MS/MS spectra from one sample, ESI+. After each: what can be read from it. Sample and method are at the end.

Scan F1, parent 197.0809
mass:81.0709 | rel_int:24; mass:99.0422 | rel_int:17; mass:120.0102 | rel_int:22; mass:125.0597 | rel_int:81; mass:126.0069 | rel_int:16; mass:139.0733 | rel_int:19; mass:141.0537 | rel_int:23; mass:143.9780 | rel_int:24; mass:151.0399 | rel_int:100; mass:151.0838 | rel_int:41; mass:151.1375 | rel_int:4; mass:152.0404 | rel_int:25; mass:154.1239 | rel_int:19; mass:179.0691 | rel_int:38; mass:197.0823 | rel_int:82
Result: Composition C10H13O4+; not identified further. Confidence 0.93. Retention time: 140 s.
Fragment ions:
- m/z 197.0823 C10H13O4+ (precursor)
- m/z 179.0691 C10H11O3+ loss of H2O
- m/z 151.0399 C8H7O3+ loss of C2H6O
- m/z 141.0537 C7H9O3+ loss of C3H4O
- m/z 125.0597 C7H9O2+ loss of C3H4O2
- m/z 81.0709 C6H9+
Chance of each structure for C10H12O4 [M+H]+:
- 0.14 beta-Hydroxypropiovanillone, COc1cc(C(=O)CCO)ccc1O
- 0.08 Ethyl vanillate, CCOC(=O)c1ccc(O)c(OC)c1
- 0.06 6-(3-hydroxypropyl)-1,3-benzodioxol-4-ol, OCCCc1cc(O)c2c(c1)OCO2
- 0.72 something else

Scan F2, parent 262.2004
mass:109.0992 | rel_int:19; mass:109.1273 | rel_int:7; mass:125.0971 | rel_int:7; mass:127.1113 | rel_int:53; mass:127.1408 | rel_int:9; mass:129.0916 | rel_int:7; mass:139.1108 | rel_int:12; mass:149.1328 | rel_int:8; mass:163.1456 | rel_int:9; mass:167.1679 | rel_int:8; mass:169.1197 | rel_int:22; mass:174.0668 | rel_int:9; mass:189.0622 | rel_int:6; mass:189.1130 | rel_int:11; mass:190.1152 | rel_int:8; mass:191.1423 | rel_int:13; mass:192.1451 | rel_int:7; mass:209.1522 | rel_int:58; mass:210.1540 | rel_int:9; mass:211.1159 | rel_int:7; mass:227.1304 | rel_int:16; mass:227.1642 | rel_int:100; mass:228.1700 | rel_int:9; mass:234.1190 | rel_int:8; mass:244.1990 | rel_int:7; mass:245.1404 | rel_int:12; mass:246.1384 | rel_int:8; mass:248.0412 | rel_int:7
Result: C13H28NO4+; most likely C13H24O4 as [M+NH4]+. No structure assigned. Confidence 0.93. Retention time: 180 s.
Fragment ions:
- m/z 227.1642 C13H23O3+ loss of H2O + NH3
- m/z 209.1522 C13H21O2+ loss of 2 H2O + NH3
- m/z 191.1423 C13H19O+ loss of H9NO3
- m/z 189.1130 C9H17O4+ loss of C4H11N
- m/z 149.1328 C11H17+
- m/z 139.1108 C9H15O+
- m/z 129.0916 C7H13O2+
- m/z 127.1113 C8H15O+
- m/z 125.0971 C8H13O+

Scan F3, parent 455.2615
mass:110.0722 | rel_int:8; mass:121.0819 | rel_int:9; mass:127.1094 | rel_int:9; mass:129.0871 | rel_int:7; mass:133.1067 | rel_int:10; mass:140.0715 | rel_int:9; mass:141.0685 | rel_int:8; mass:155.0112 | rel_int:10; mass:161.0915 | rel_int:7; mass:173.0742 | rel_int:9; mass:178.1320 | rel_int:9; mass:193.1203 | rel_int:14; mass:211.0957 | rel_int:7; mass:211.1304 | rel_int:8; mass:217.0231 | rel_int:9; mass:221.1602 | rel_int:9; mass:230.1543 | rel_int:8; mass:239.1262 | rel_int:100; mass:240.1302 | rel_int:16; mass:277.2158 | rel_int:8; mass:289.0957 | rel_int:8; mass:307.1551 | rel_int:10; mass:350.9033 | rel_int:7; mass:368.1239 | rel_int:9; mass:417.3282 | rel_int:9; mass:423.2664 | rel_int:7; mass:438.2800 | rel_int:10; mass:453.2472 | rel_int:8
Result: C22H40NaO8+; most likely C11H20O4 as [2M+Na]+. No structure assigned. Another ion of the same compound would help confirm this. Confidence 0.93. Retention time: 267 s.
Fragment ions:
- m/z 211.1304 C10H20NaO3+
- m/z 193.1203 C10H18NaO2+

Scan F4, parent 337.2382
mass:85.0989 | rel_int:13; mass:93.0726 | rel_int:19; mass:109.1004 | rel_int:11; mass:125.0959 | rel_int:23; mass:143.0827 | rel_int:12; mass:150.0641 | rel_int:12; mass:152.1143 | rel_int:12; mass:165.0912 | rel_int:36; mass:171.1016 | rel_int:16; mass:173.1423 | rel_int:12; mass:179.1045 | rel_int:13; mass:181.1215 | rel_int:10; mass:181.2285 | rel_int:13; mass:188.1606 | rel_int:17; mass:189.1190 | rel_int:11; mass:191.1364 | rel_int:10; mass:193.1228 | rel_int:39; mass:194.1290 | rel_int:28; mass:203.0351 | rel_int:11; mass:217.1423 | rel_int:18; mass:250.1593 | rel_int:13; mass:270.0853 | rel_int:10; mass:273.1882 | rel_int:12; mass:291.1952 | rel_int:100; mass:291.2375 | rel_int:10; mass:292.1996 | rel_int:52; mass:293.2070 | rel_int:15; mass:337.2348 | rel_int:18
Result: Composition C20H33O4+; not identified further. Confidence 0.96. Retention time: 433 s.
Fragment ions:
- m/z 337.2348 C20H33O4+ (precursor)
- m/z 291.1952 C18H27O3+ loss of C2H6O
- m/z 217.1423 C11H21O4+
- m/z 193.1228 C12H17O2+
- m/z 181.1215 C11H17O2+
- m/z 171.1016 C9H15O3+
- m/z 165.0912 C10H13O2+
- m/z 125.0959 C8H13O+
- m/z 109.1004 C8H13+

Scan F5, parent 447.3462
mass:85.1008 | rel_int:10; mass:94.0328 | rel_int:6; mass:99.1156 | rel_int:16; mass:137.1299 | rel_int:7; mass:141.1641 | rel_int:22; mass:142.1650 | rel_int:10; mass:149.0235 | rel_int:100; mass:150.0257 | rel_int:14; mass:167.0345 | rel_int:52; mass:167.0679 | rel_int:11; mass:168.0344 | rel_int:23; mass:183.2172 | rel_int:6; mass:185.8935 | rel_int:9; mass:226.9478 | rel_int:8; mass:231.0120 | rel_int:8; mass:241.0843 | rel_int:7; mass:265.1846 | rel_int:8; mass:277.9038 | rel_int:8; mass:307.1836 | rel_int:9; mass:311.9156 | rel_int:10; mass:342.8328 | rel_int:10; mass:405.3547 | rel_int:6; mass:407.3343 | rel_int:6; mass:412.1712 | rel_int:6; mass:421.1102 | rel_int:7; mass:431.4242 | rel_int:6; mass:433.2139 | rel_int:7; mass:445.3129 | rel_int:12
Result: Composition C28H47O4+; not identified further. Class: Benzene and substituted derivatives. Confidence 0.99. Retention time: 577 s.
Fragment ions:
- m/z 167.0345 C8H7O4+
- m/z 149.0235 C8H5O3+
- m/z 141.1641 C10H21+
- m/z 99.1156 C7H15+
- m/z 85.1008 C6H13+

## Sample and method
Source: Homo sapiens
MS platform: maXis
Time: week 8
Treatment: personal products resumed
Material: skin swab, Face
Method: C18 positive ESI, maXis Q-TOF
Clinical group: healthy
Title: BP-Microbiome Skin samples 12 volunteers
